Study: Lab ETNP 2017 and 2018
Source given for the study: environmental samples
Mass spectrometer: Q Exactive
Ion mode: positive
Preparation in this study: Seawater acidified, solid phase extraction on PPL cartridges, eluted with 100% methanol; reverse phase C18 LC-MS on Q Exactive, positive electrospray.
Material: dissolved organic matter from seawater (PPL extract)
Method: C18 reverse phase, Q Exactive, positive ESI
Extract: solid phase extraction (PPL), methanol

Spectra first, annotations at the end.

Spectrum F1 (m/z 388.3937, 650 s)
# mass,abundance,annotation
81.070,0.03,C6H9+
83.085,0.01,
91.054,0.35,C7H7+
95.086,0.04,C7H11+
109.101,0.01,
147.116,0.01,
261.221,0.03,
293.247,0.03,
296.331,0.27,C20H42N+ loss of C7H8
388.394,1.00,C27H50N+ precursor
Spectrum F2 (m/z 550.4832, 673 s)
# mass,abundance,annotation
81.070,0.11,C6H9+
95.086,0.13,C7H11+
109.101,0.10,C8H13+
252.232,0.16,C16H30NO+
262.253,1.00,C18H32N+
280.264,0.19,C18H34NO+
468.458,0.12,C33H58N+ loss of CH6O4
484.454,0.11,C33H58NO+ loss of CH6O3
496.448,0.12,
514.464,0.12,C34H60NO2+ loss of 2 H2O
Spectrum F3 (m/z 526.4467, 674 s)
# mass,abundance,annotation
76.040,1.00,C2H6NO2+
83.086,0.15,C6H11+
95.086,0.15,C7H11+
97.101,0.14,C7H13+
121.101,0.22,C9H13+
135.117,0.19,C10H15+
209.190,0.17,C14H25O+
284.221,0.33,C16H30NO3+
298.237,0.51,C17H32NO3+
316.248,0.15,C17H34NO4+
Spectrum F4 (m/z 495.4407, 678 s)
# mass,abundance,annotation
81.070,0.37,C6H9+
83.086,0.06,C6H11+
85.101,0.24,C6H13+
95.085,0.51,C7H11+
97.101,0.13,C7H13+
109.101,0.32,C8H13+
111.117,0.11,C8H15+
123.117,0.22,C9H15+
211.205,0.25,C14H27O+
495.441,1.00,C31H59O4+ precursor
Spectrum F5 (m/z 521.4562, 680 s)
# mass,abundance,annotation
81.070,0.49,C6H9+
83.086,0.21,C6H11+
85.101,0.14,C6H13+
95.085,0.54,C7H11+
97.101,0.22,C7H13+
109.101,0.28,C8H13+
121.101,0.17,C9H13+
123.117,0.14,C9H15+
135.117,0.12,C10H15+
521.457,1.00,C33H61O4+ precursor
Spectrum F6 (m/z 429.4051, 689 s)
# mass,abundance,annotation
81.070,0.07,C6H9+
83.086,0.08,C6H11+
97.101,0.10,C7H13+
111.117,0.07,C8H15+
114.091,0.15,C6H12NO+
135.117,0.07,C10H15+
303.306,0.11,C22H39+
321.316,0.17,C22H41O+
338.341,1.00,C22H44NO+ loss of C3H9NO2
359.029,0.04,
Spectrum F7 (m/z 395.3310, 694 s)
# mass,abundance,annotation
81.070,0.16,C6H9+
83.086,0.48,C6H11+
95.085,0.25,C7H11+
125.132,0.15,C9H17+
147.117,0.16,C11H15+
157.101,0.15,C12H13+
159.117,0.20,C12H15+
253.196,0.20,C19H25+
377.320,0.25,C28H41+ loss of H2O
395.330,1.00,C28H43O+ precursor
Spectrum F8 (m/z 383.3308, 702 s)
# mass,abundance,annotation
81.070,0.17,C6H9+
95.086,0.33,C7H11+
109.101,0.15,C8H13+
133.101,0.15,C10H13+
145.101,0.19,C11H13+
157.101,0.20,C12H13+
159.117,0.26,C12H15+
175.112,0.22,C12H15O+
365.320,0.60,C27H41+ loss of H2O
383.331,1.00,C27H43O+ precursor
Spectrum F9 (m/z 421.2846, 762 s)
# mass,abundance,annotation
238.072,0.04,
239.081,0.03,
251.081,1.00,C15H11N2O2+
292.132,0.03,
308.151,0.22,C19H20N2O2+•
309.159,0.23,C19H21N2O2+
321.159,0.11,C20H21N2O2+
322.163,0.28,
350.199,0.27,C22H26N2O2+•
421.284,0.68,C27H37N2O2+ precursor

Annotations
F1 (388.3937): [M]+ of C27H50N: N-Benzyldimethylstearyl ammonium, CCCCCCCCCCCCCCCCCC[N+](C)(C)Cc1ccccc1, or an isomer much like it. Class: Benzene and substituted derivatives.
Candidates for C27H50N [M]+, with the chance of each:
0.94 N-Benzyldimethylstearyl ammonium, CCCCCCCCCCCCCCCCCC[N+](C)(C)Cc1ccccc1
0.06 none of these
F2 (550.4832): The ion is C34H64NO4+.
F3 (526.4467): The ion is C31H60NO5+. Class: Carboxylic acids and derivatives.
F4 (495.4407): Tentative composition C31H59O4+. Confidence 0.80.
F5 (521.4562): The ion is C33H61O4+. Class: Glycerolipids.
F6 (429.4051): The ion is C25H53N2O3+.
F7 (395.3310): The ion is C28H43O+. Class: Steroids and steroid derivatives. Confidence 1.00.
Candidates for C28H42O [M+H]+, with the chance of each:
0.16 CC(C)=C(C)C=CC(C)C1CCC2C3=CC=C4CC(O)CCC4(C)C3CCC21C
0.05 CC(C)=C(C)C=CC(C)C1CCC2C3=CC=C4CCCC(O)C4(C)C3CCC21C
0.79 none of these
F8 (383.3308): The ion is C27H43O+. Class: Steroids and steroid derivatives. Confidence 1.00.
F9 (421.2846): Likely formula C27H36N2O2 ([M+H]+, ion C27H37N2O2+). Class: Anthracenes.
Candidates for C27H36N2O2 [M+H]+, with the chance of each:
0.10 1-(2-ethylhexylamino)-4-(pentylamino)anthracene-9,10-dione, CCCCCNc1ccc(NCC(CC)CCCC)c2c1C(=O)c1ccccc1C2=O
0.09 CCCCCCCCNc1ccc(NCCCCC)c2c1C(=O)c1ccccc1C2=O (in silico)
0.09 CCCCC(CC)CNc1ccc(NCCC(C)C)c2c1C(=O)c1ccccc1C2=O
0.72 none of these
